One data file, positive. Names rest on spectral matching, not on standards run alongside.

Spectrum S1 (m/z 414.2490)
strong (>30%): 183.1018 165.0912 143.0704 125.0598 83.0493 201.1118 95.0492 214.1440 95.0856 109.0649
C21H36NO7+; most likely C21H35NO7 as [M+H]+. No structure assigned. (p = 0.90). Retention 408 s.
Peaks: m/z 83.0493 C5H7O+; m/z 95.0492 C6H7O+; m/z 95.0856 C7H11+; m/z 109.0649 C7H9O+; m/z 125.0598 C7H9O2+; m/z 143.0704 C7H11O3+; m/z 165.0912 C10H13O2+; m/z 183.1018 C10H15O3+; m/z 201.1118 C10H17O4+; m/z 214.1440 C11H20NO3+

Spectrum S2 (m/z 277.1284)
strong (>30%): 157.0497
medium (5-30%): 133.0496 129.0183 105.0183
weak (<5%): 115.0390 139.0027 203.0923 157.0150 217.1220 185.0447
[M+H]+ of Triethyl citrate (C12H20O7); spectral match. CCOC(=O)CC(O)(CC(=O)OCC)C(=O)OCC. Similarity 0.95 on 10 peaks. Retention 408 s.
Peaks: m/z 105.0183 C3H5O4+ (loss of C9H16O3); m/z 115.0390 C5H7O3+ (loss of C7H14O4); m/z 129.0183 C5H5O4+ (loss of C7H16O3); m/z 133.0496 C5H9O4+ (loss of C7H12O3); m/z 157.0497 C7H9O4+ (loss of C5H12O3); m/z 203.0923 C9H15O5+ (loss of C3H6O2)

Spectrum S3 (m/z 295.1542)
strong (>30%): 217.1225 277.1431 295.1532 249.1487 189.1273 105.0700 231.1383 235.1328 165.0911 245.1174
C16H23O5+; most likely C16H22O5 as [M+H]+. No structure assigned. (p = 0.85). Retention 409 s.
Peaks: m/z 105.0700 C8H9+ (loss of C8H14O5); m/z 165.0911 C10H13O2+ (loss of C6H10O3); m/z 189.1273 C13H17O+ (loss of C3H6O4); m/z 217.1225 C14H17O2+ (loss of C2H6O3); m/z 231.1383 C15H19O2+ (loss of CH2O2 + H2O); m/z 235.1328 C14H19O3+ (loss of C2H4O2); m/z 245.1174 C15H17O3+ (loss of CH6O2); m/z 249.1487 C15H21O3+ (loss of CH2O2); m/z 277.1431 C16H21O4+ (loss of H2O); m/z 295.1532 C16H23O5+ precursor

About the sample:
Source given for the study: Ocean Environmental Samples
Acquired on: Q Exactive
Method: Q Exactive
Title: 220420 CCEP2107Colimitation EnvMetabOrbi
Tags: Ocean
Accession: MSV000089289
